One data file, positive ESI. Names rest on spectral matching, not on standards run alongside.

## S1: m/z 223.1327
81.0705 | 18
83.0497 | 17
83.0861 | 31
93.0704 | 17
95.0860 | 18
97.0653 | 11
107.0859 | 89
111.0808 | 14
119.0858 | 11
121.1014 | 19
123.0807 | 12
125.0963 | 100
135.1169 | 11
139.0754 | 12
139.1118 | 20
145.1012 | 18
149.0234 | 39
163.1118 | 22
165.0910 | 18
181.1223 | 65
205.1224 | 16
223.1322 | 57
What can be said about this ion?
Ion formula C13H19O3+; adduct and structure open. RT = 7.9 min.
Peak assignments: m/z 81.0705 C6H9+ | m/z 83.0497 C5H7O+ | m/z 83.0861 C6H11+ | m/z 93.0704 C7H9+ | m/z 95.0860 C7H11+ | m/z 97.0653 C6H9O+ | m/z 107.0859 C8H11+ | m/z 111.0808 C7H11O+ | m/z 119.0858 C9H11+ | m/z 125.0963 C8H13O+ loss of C5H6O2 | m/z 135.1169 C10H15+ loss of C3H4O3 | m/z 139.0754 C8H11O2+ loss of C5H8O | m/z 139.1118 C9H15O+ loss of C4H4O2 | m/z 163.1118 C11H15O+ loss of C2H4O2 | m/z 165.0910 C10H13O2+ loss of C3H6O | m/z 181.1223 C11H17O2+ loss of C2H2O | m/z 205.1224 C13H17O2+ loss of H2O | m/z 223.1322 precursor

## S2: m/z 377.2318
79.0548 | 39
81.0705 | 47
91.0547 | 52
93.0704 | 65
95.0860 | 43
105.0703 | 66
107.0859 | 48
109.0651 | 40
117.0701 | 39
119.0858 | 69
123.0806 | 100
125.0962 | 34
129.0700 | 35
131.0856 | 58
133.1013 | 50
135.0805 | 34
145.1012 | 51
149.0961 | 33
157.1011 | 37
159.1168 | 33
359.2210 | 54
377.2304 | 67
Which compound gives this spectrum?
No confident match or formula. RT = 7.9 min

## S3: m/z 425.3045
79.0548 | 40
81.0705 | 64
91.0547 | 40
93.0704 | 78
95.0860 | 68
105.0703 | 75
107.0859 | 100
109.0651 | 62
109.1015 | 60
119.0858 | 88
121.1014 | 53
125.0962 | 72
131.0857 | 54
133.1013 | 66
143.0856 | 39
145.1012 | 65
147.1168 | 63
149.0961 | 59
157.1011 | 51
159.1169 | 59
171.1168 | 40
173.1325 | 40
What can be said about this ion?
Ion formula C28H41O3+; adduct and structure open. RT = 7.9 min.
Peak assignments: m/z 79.0548 C6H7+ | m/z 81.0705 C6H9+ | m/z 91.0547 C7H7+ | m/z 93.0704 C7H9+ | m/z 95.0860 C7H11+ | m/z 105.0703 C8H9+ | m/z 107.0859 C8H11+ | m/z 109.0651 C7H9O+ | m/z 109.1015 C8H13+ | m/z 119.0858 C9H11+ | m/z 125.0962 C8H13O+ | m/z 143.0856 C11H11+ | m/z 147.1168 C11H15+ | m/z 149.0961 C10H13O+ | m/z 157.1011 C12H13+ | m/z 159.1169 C12H15+ | m/z 171.1168 C13H15+ | m/z 173.1325 C13H17+

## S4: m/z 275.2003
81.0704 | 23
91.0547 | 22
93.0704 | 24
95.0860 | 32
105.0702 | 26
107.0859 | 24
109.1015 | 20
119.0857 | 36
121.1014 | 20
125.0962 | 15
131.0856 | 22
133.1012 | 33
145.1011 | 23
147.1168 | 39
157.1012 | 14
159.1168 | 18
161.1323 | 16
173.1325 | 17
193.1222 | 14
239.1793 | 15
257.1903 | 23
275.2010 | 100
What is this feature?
Ion formula C18H27O2+; adduct and structure open. Class: Fatty Acyls. RT = 7.9 min.
Peak assignments: m/z 81.0704 C6H9+ | m/z 91.0547 C7H7+ | m/z 93.0704 C7H9+ | m/z 95.0860 C7H11+ | m/z 105.0702 C8H9+ | m/z 107.0859 C8H11+ | m/z 109.1015 C8H13+ | m/z 119.0857 C9H11+ | m/z 125.0962 C8H13O+ | m/z 147.1168 C11H15+ | m/z 157.1012 C12H13+ | m/z 159.1168 C12H15+ | m/z 161.1323 C12H17+ | m/z 173.1325 C13H17+ | m/z 193.1222 C12H17O2+ loss of C6H10 | m/z 239.1793 C18H23+ loss of 2 H2O | m/z 257.1903 C18H25O+ loss of H2O | m/z 275.2010 precursor

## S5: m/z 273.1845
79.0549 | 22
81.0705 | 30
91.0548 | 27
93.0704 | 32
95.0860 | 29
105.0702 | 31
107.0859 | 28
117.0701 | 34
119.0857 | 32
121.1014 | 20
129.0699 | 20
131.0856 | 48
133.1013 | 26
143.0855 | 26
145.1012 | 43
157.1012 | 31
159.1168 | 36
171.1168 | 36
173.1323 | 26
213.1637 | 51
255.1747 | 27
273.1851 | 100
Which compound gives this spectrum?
Ion formula C18H25O2+; adduct and structure open. RT = 7.9 min.
Peak assignments: m/z 79.0549 C6H7+ | m/z 81.0705 C6H9+ | m/z 91.0548 C7H7+ | m/z 93.0704 C7H9+ | m/z 95.0860 C7H11+ | m/z 105.0702 C8H9+ | m/z 107.0859 C8H11+ | m/z 117.0701 C9H9+ | m/z 119.0857 C9H11+ | m/z 129.0699 C10H9+ | m/z 143.0855 C11H11+ | m/z 157.1012 C12H13+ | m/z 159.1168 C12H15+ | m/z 171.1168 C13H15+ | m/z 173.1323 C13H17+ | m/z 213.1637 C16H21+ loss of C2H4O2 | m/z 255.1747 C18H23O+ loss of H2O | m/z 273.1851 precursor

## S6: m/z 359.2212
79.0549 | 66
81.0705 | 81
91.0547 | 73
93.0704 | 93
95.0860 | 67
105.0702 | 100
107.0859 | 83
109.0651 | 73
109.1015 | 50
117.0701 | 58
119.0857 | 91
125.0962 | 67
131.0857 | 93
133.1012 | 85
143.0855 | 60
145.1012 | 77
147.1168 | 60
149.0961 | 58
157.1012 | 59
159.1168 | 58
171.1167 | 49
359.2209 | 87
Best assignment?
Ion formula C22H31O4+; adduct and structure open. RT = 7.9 min.
Peak assignments: m/z 79.0549 C6H7+ | m/z 81.0705 C6H9+ | m/z 91.0547 C7H7+ | m/z 93.0704 C7H9+ | m/z 95.0860 C7H11+ | m/z 105.0702 C8H9+ | m/z 107.0859 C8H11+ | m/z 109.0651 C7H9O+ | m/z 109.1015 C8H13+ | m/z 117.0701 C9H9+ | m/z 119.0857 C9H11+ | m/z 125.0962 C8H13O+ | m/z 143.0855 C11H11+ | m/z 147.1168 C11H15+ | m/z 149.0961 C10H13O+ | m/z 157.1012 C12H13+ | m/z 159.1168 C12H15+ | m/z 171.1167 C13H15+ | m/z 359.2209 precursor

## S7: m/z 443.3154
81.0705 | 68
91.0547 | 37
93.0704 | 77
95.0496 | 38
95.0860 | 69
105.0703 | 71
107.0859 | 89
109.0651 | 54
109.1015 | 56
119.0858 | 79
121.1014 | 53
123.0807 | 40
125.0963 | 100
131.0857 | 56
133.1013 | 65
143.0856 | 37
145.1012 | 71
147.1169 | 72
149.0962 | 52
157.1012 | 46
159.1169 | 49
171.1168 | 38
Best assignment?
Ion formula C28H43O4+; adduct and structure open. RT = 7.9 min.
Peak assignments: m/z 81.0705 C6H9+ | m/z 91.0547 C7H7+ | m/z 93.0704 C7H9+ | m/z 95.0496 C6H7O+ | m/z 95.0860 C7H11+ | m/z 105.0703 C8H9+ | m/z 107.0859 C8H11+ | m/z 109.0651 C7H9O+ | m/z 109.1015 C8H13+ | m/z 119.0858 C9H11+ | m/z 125.0963 C8H13O+ | m/z 143.0856 C11H11+ | m/z 147.1169 C11H15+ | m/z 149.0962 C10H13O+ | m/z 157.1012 C12H13+ | m/z 159.1169 C12H15+ | m/z 171.1168 C13H15+

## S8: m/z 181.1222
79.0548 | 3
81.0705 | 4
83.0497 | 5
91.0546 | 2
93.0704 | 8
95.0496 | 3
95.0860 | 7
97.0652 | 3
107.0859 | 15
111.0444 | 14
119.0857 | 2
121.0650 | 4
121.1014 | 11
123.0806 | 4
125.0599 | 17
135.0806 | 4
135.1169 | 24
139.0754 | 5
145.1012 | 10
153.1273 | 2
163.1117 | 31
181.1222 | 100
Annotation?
[M+H]+ of Dihydroactinidiolide (C11H16O2); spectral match. CC1(C)CCCC2(C)OC(=O)C=C12. Belongs to Benzofurans. RT = 7.9 min.
Peak assignments: m/z 79.0548 C6H7+ | m/z 81.0705 C6H9+ | m/z 91.0546 C7H7+ loss of C4H10O2 | m/z 93.0704 C7H9+ loss of C4H8O2 | m/z 95.0860 C7H11+ loss of C4H6O2 | m/z 97.0652 C6H9O+ loss of C5H8O | m/z 107.0859 C8H11+ loss of C3H6O2 | m/z 111.0444 C6H7O2+ loss of C5H10 | m/z 119.0857 C9H11+ loss of C2H6O2 | m/z 121.0650 C8H9O+ loss of C3H8O | m/z 125.0599 C7H9O2+ loss of C4H8 | m/z 135.1169 C10H15+ loss of CH2O2 | m/z 139.0754 C8H11O2+ loss of C3H6 | m/z 153.1273 C10H17O+ loss of CO | m/z 163.1117 C11H15O+ loss of H2O | m/z 181.1222 precursor

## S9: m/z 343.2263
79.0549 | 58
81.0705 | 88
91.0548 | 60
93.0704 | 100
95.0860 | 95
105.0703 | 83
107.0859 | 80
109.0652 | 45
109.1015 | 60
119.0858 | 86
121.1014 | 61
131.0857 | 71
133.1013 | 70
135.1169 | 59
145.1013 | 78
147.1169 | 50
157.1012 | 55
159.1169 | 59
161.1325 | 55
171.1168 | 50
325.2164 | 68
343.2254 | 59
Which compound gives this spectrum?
Ion formula C22H31O3+; adduct and structure open. RT = 8.0 min.
Peak assignments: m/z 79.0549 C6H7+ | m/z 81.0705 C6H9+ | m/z 91.0548 C7H7+ | m/z 93.0704 C7H9+ | m/z 95.0860 C7H11+ | m/z 105.0703 C8H9+ | m/z 107.0859 C8H11+ | m/z 109.0652 C7H9O+ | m/z 109.1015 C8H13+ | m/z 119.0858 C9H11+ | m/z 135.1169 C10H15+ | m/z 147.1169 C11H15+ | m/z 157.1012 C12H13+ | m/z 159.1169 C12H15+ | m/z 161.1325 C12H17+ | m/z 171.1168 C13H15+ | m/z 325.2164 C22H29O2+ loss of H2O | m/z 343.2254 precursor

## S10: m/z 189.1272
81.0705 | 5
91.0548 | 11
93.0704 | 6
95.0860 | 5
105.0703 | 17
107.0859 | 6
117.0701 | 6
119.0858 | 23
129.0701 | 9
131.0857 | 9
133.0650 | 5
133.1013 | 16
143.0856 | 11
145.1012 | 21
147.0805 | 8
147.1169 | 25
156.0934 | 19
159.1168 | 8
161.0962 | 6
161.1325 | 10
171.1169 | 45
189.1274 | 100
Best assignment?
Ion formula C13H17O+; adduct and structure open. RT = 8.0 min.
Peak assignments: m/z 81.0705 C6H9+ | m/z 91.0548 C7H7+ loss of C6H10O | m/z 93.0704 C7H9+ loss of C6H8O | m/z 95.0860 C7H11+ loss of C6H6O | m/z 105.0703 C8H9+ loss of C5H8O | m/z 107.0859 C8H11+ loss of C5H6O | m/z 117.0701 C9H9+ loss of C4H8O | m/z 119.0858 C9H11+ loss of C4H6O | m/z 129.0701 C10H9+ loss of C3H8O | m/z 133.0650 C9H9O+ loss of C4H8 | m/z 143.0856 C11H11+ loss of C2H6O | m/z 147.0805 C10H11O+ loss of C3H6 | m/z 147.1169 C11H15+ loss of C2H2O | m/z 156.0934 C12H12+• | m/z 159.1168 C12H15+ loss of CH2O | m/z 161.0962 C11H13O+ loss of C2H4 | m/z 161.1325 C12H17+ loss of CO | m/z 171.1169 C13H15+ loss of H2O | m/z 189.1274 precursor

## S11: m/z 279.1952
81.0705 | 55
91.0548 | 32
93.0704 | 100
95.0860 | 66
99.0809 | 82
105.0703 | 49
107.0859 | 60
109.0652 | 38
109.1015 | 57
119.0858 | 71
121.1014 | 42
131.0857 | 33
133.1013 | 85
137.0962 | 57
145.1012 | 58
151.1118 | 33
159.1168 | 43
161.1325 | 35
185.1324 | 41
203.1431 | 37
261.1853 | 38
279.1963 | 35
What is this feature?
Ion formula C17H27O3+; adduct and structure open. RT = 8.0 min.
Peak assignments: m/z 81.0705 C6H9+ | m/z 91.0548 C7H7+ | m/z 93.0704 C7H9+ | m/z 95.0860 C7H11+ | m/z 99.0809 C6H11O+ | m/z 105.0703 C8H9+ | m/z 107.0859 C8H11+ | m/z 109.0652 C7H9O+ | m/z 109.1015 C8H13+ | m/z 119.0858 C9H11+ | m/z 137.0962 C9H13O+ | m/z 151.1118 C10H15O+ | m/z 159.1168 C12H15+ | m/z 161.1325 C12H17+ | m/z 185.1324 C14H17+ loss of C3H10O3 | m/z 203.1431 C14H19O+ loss of C3H8O2 | m/z 261.1853 C17H25O2+ loss of H2O | m/z 279.1963 precursor

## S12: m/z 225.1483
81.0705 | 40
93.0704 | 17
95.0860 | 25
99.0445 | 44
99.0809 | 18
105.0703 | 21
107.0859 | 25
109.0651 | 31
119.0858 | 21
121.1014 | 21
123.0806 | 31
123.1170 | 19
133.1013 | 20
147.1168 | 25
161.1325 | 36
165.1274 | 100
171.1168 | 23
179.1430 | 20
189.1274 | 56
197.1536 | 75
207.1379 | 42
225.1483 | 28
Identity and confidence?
Ion formula C13H21O3+; adduct and structure open. RT = 8.0 min.
Peak assignments: m/z 81.0705 C6H9+ | m/z 93.0704 C7H9+ | m/z 95.0860 C7H11+ | m/z 99.0445 C5H7O2+ | m/z 99.0809 C6H11O+ | m/z 105.0703 C8H9+ | m/z 107.0859 C8H11+ | m/z 109.0651 C7H9O+ | m/z 119.0858 C9H11+ | m/z 123.1170 C9H15+ | m/z 147.1168 C11H15+ loss of C2H6O3 | m/z 161.1325 C12H17+ loss of CH2O2 + H2O | m/z 165.1274 C11H17O+ loss of C2H4O2 | m/z 171.1168 C13H15+ loss of 3 H2O | m/z 179.1430 C12H19O+ loss of CH2O2 | m/z 189.1274 C13H17O+ loss of 2 H2O | m/z 197.1536 C12H21O2+ loss of CO | m/z 207.1379 C13H19O2+ loss of H2O | m/z 225.1483 precursor

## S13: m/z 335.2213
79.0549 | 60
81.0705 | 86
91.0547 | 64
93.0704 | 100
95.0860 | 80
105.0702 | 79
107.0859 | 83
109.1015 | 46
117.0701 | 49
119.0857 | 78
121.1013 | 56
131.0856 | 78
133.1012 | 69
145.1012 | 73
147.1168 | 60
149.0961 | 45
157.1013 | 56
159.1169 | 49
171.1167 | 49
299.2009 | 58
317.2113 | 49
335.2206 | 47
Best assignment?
C20H31O4+; most likely C20H30O4 as [M+H]+. No structure assigned. RT = 8.0 min.
Peak assignments: m/z 79.0549 C6H7+ | m/z 81.0705 C6H9+ | m/z 91.0547 C7H7+ | m/z 93.0704 C7H9+ | m/z 95.0860 C7H11+ | m/z 105.0702 C8H9+ | m/z 107.0859 C8H11+ | m/z 109.1015 C8H13+ | m/z 117.0701 C9H9+ | m/z 119.0857 C9H11+ | m/z 147.1168 C11H15+ | m/z 149.0961 C10H13O+ | m/z 157.1013 C12H13+ | m/z 159.1169 C12H15+ | m/z 171.1167 C13H15+ | m/z 299.2009 C20H27O2+ loss of 2 H2O | m/z 317.2113 C20H29O3+ loss of H2O | m/z 335.2206 precursor

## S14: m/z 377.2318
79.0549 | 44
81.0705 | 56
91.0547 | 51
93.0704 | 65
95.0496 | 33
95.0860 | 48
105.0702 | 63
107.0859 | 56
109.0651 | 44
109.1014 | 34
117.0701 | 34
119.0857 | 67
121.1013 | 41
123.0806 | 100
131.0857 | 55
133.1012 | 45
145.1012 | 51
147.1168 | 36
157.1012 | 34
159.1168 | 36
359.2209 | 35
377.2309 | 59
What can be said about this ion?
C22H33O5+; most likely C22H32O5 as [M+H]+. No structure assigned. RT = 8.0 min.
Peak assignments: m/z 79.0549 C6H7+ | m/z 81.0705 C6H9+ | m/z 91.0547 C7H7+ | m/z 93.0704 C7H9+ | m/z 95.0496 C6H7O+ | m/z 95.0860 C7H11+ | m/z 105.0702 C8H9+ | m/z 107.0859 C8H11+ | m/z 109.0651 C7H9O+ | m/z 109.1014 C8H13+ | m/z 117.0701 C9H9+ | m/z 119.0857 C9H11+ | m/z 147.1168 C11H15+ | m/z 157.1012 C12H13+ | m/z 159.1168 C12H15+ | m/z 377.2309 precursor

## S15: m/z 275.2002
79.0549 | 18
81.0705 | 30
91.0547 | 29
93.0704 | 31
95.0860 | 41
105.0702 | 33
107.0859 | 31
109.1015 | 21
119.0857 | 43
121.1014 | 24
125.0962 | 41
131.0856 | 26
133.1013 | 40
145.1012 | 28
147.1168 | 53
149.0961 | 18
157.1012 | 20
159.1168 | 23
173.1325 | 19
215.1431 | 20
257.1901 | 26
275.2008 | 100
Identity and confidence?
Ion formula C18H27O2+; adduct and structure open. Class: Fatty Acyls. RT = 8.0 min.
Peak assignments: m/z 79.0549 C6H7+ | m/z 81.0705 C6H9+ | m/z 91.0547 C7H7+ | m/z 93.0704 C7H9+ | m/z 95.0860 C7H11+ | m/z 105.0702 C8H9+ | m/z 107.0859 C8H11+ | m/z 109.1015 C8H13+ | m/z 119.0857 C9H11+ | m/z 125.0962 C8H13O+ | m/z 147.1168 C11H15+ | m/z 149.0961 C10H13O+ | m/z 157.1012 C12H13+ | m/z 159.1168 C12H15+ | m/z 173.1325 C13H17+ | m/z 215.1431 C15H19O+ loss of C3H8O | m/z 257.1901 C18H25O+ loss of H2O | m/z 275.2008 precursor

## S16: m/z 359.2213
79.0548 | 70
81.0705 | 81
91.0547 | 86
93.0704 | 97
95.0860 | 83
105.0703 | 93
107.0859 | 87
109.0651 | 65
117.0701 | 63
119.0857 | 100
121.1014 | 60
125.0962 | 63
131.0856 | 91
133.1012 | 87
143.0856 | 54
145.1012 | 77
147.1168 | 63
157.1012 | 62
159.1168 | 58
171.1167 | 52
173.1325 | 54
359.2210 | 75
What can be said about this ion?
Ion formula C22H31O4+; adduct and structure open. RT = 8.0 min.
Peak assignments: m/z 79.0548 C6H7+ | m/z 81.0705 C6H9+ | m/z 91.0547 C7H7+ | m/z 93.0704 C7H9+ | m/z 95.0860 C7H11+ | m/z 105.0703 C8H9+ | m/z 107.0859 C8H11+ | m/z 109.0651 C7H9O+ | m/z 117.0701 C9H9+ | m/z 119.0857 C9H11+ | m/z 125.0962 C8H13O+ | m/z 143.0856 C11H11+ | m/z 147.1168 C11H15+ | m/z 157.1012 C12H13+ | m/z 159.1168 C12H15+ | m/z 171.1167 C13H15+ | m/z 173.1325 C13H17+ | m/z 359.2210 precursor

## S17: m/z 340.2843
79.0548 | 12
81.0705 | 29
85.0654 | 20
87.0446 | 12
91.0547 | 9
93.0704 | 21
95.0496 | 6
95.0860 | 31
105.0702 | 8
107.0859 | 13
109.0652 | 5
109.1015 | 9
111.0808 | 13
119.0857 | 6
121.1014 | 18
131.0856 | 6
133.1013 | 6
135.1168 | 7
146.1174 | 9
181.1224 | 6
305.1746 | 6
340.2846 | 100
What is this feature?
Ion formula C20H38NO3+; adduct and structure open. RT = 8.0 min.
Peak assignments: m/z 79.0548 C6H7+ | m/z 81.0705 C6H9+ | m/z 85.0654 C5H9O+ | m/z 87.0446 C4H7O2+ | m/z 91.0547 C7H7+ | m/z 93.0704 C7H9+ | m/z 95.0496 C6H7O+ | m/z 95.0860 C7H11+ | m/z 105.0702 C8H9+ | m/z 107.0859 C8H11+ | m/z 109.0652 C7H9O+ | m/z 109.1015 C8H13+ | m/z 111.0808 C7H11O+ | m/z 119.0857 C9H11+ | m/z 135.1168 C10H15+ | m/z 146.1174 C7H16NO2+ | m/z 181.1224 C11H17O2+ | m/z 340.2846 precursor

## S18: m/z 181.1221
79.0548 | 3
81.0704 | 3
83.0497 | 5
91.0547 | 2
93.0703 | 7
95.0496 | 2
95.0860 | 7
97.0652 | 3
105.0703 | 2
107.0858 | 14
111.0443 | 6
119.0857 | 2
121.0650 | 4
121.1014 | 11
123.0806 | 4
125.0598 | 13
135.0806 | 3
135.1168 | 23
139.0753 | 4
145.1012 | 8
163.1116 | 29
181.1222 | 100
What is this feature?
[M+H]+, C11H16O2, CC1(C)CCCC2(C)OC(=O)C=C12, Dihydroactinidiolide [level 2]. Belongs to Benzofurans. RT = 8.0 min.
Peak assignments: m/z 79.0548 C6H7+ | m/z 81.0704 C6H9+ | m/z 91.0547 C7H7+ loss of C4H10O2 | m/z 93.0703 C7H9+ loss of C4H8O2 | m/z 95.0860 C7H11+ loss of C4H6O2 | m/z 97.0652 C6H9O+ loss of C5H8O | m/z 105.0703 C8H9+ loss of C3H8O2 | m/z 107.0858 C8H11+ loss of C3H6O2 | m/z 111.0443 C6H7O2+ loss of C5H10 | m/z 119.0857 C9H11+ loss of C2H6O2 | m/z 121.0650 C8H9O+ loss of C3H8O | m/z 125.0598 C7H9O2+ loss of C4H8 | m/z 135.1168 C10H15+ loss of CH2O2 | m/z 139.0753 C8H11O2+ loss of C3H6 | m/z 163.1116 C11H15O+ loss of H2O | m/z 181.1222 precursor

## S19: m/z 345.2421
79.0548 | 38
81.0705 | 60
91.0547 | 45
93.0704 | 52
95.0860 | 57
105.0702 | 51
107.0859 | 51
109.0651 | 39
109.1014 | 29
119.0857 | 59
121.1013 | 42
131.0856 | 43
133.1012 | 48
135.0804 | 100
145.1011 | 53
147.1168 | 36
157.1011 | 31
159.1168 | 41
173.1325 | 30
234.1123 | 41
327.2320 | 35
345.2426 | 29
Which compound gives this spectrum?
Ion formula C22H33O3+; adduct and structure open. RT = 8.1 min.
Peak assignments: m/z 79.0548 C6H7+ | m/z 81.0705 C6H9+ | m/z 91.0547 C7H7+ | m/z 93.0704 C7H9+ | m/z 95.0860 C7H11+ | m/z 105.0702 C8H9+ | m/z 107.0859 C8H11+ | m/z 109.0651 C7H9O+ | m/z 109.1014 C8H13+ | m/z 119.0857 C9H11+ | m/z 135.0804 C9H11O+ | m/z 147.1168 C11H15+ | m/z 157.1011 C12H13+ | m/z 159.1168 C12H15+ | m/z 173.1325 C13H17+ | m/z 327.2320 C22H31O2+ loss of H2O | m/z 345.2426 precursor

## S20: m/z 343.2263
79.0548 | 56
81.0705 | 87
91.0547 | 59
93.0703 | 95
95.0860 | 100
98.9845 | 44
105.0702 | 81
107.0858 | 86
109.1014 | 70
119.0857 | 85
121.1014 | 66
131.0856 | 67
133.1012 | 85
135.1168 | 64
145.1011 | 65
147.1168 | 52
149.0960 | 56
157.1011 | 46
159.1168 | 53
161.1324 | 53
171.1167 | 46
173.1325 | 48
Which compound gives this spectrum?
Ion formula C22H31O3+; adduct and structure open. RT = 8.1 min.
Peak assignments: m/z 79.0548 C6H7+ | m/z 81.0705 C6H9+ | m/z 91.0547 C7H7+ | m/z 93.0703 C7H9+ | m/z 95.0860 C7H11+ | m/z 105.0702 C8H9+ | m/z 107.0858 C8H11+ | m/z 109.1014 C8H13+ | m/z 119.0857 C9H11+ | m/z 135.1168 C10H15+ | m/z 147.1168 C11H15+ | m/z 149.0960 C10H13O+ | m/z 157.1011 C12H13+ | m/z 159.1168 C12H15+ | m/z 161.1324 C12H17+ | m/z 171.1167 C13H15+ | m/z 173.1325 C13H17+

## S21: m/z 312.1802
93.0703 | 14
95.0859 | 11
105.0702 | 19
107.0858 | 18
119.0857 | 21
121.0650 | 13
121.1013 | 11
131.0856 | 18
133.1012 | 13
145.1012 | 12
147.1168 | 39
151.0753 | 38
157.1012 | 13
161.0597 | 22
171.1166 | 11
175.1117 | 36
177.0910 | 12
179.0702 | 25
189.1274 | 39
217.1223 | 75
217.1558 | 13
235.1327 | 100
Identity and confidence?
C16H26NO5+; most likely C16H22O5 as [M+NH4]+. No structure assigned. RT = 8.1 min.
Peak assignments: m/z 93.0703 C7H9+ | m/z 95.0859 C7H11+ | m/z 105.0702 C8H9+ | m/z 107.0858 C8H11+ | m/z 119.0857 C9H11+ | m/z 121.0650 C8H9O+ | m/z 147.1168 C11H15+ | m/z 151.0753 C9H11O2+ | m/z 157.1012 C12H13+ | m/z 161.0597 C10H9O2+ | m/z 171.1166 C13H15+ | m/z 175.1117 C12H15O+ | m/z 177.0910 C11H13O2+ | m/z 179.0702 C10H11O3+ | m/z 189.1274 C13H17O+ | m/z 217.1223 C14H17O2+ loss of C2H9NO3 | m/z 235.1327 C14H19O3+ loss of C2H7NO2

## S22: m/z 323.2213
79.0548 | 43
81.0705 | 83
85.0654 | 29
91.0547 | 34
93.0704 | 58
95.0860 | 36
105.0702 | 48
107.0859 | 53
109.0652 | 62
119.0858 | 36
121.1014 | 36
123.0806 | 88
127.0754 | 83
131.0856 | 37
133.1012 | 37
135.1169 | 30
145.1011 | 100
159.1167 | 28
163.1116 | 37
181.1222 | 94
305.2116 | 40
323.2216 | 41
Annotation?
Ion formula C19H31O4+; adduct and structure open. RT = 8.1 min.
Peak assignments: m/z 79.0548 C6H7+ | m/z 81.0705 C6H9+ | m/z 85.0654 C5H9O+ | m/z 91.0547 C7H7+ | m/z 93.0704 C7H9+ | m/z 95.0860 C7H11+ | m/z 105.0702 C8H9+ | m/z 107.0859 C8H11+ | m/z 109.0652 C7H9O+ | m/z 119.0858 C9H11+ | m/z 127.0754 C7H11O2+ | m/z 135.1169 C10H15+ | m/z 159.1167 C12H15+ | m/z 163.1116 C11H15O+ | m/z 181.1222 C11H17O2+ | m/z 305.2116 C19H29O3+ loss of H2O | m/z 323.2216 precursor

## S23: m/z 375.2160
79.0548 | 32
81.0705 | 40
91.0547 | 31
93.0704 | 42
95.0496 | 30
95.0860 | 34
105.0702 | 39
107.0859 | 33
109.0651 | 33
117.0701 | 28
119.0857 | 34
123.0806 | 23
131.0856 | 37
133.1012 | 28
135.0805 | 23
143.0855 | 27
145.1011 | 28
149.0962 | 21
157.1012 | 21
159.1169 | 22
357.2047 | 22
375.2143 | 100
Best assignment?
No confident match or formula. RT = 8.1 min

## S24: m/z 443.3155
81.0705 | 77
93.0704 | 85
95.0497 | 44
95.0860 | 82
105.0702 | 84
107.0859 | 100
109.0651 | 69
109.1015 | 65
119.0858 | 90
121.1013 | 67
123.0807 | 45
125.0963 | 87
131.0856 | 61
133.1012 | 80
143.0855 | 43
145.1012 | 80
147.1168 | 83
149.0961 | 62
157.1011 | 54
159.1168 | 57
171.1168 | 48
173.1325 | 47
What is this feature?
Ion formula C28H43O4+; adduct and structure open. RT = 8.1 min.
Peak assignments: m/z 81.0705 C6H9+ | m/z 93.0704 C7H9+ | m/z 95.0497 C6H7O+ | m/z 95.0860 C7H11+ | m/z 105.0702 C8H9+ | m/z 107.0859 C8H11+ | m/z 109.0651 C7H9O+ | m/z 109.1015 C8H13+ | m/z 119.0858 C9H11+ | m/z 125.0963 C8H13O+ | m/z 143.0855 C11H11+ | m/z 147.1168 C11H15+ | m/z 149.0961 C10H13O+ | m/z 157.1011 C12H13+ | m/z 159.1168 C12H15+ | m/z 171.1168 C13H15+ | m/z 173.1325 C13H17+

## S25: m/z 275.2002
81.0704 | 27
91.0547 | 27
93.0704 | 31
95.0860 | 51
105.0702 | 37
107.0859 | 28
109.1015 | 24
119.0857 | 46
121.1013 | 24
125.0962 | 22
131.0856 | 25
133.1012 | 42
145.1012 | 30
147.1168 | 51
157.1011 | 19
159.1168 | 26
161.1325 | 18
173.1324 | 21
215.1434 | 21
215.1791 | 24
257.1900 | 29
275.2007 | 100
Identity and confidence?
Ion formula C18H27O2+; adduct and structure open. Class: Fatty Acyls. RT = 8.1 min.
Peak assignments: m/z 81.0704 C6H9+ | m/z 91.0547 C7H7+ | m/z 93.0704 C7H9+ | m/z 95.0860 C7H11+ | m/z 105.0702 C8H9+ | m/z 107.0859 C8H11+ | m/z 109.1015 C8H13+ | m/z 119.0857 C9H11+ | m/z 125.0962 C8H13O+ | m/z 147.1168 C11H15+ | m/z 157.1011 C12H13+ | m/z 159.1168 C12H15+ | m/z 161.1325 C12H17+ | m/z 173.1324 C13H17+ | m/z 215.1434 C15H19O+ loss of C3H8O | m/z 215.1791 C16H23+ loss of C2H4O2 | m/z 257.1900 C18H25O+ loss of H2O | m/z 275.2007 precursor

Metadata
Source given for the study: environmental samples
Acquired on: Q Exactive
Run details: method: positive mode; material: seawater dissolved organic matter; setting: sea foam; extract: PPL solid-phase extraction
Project: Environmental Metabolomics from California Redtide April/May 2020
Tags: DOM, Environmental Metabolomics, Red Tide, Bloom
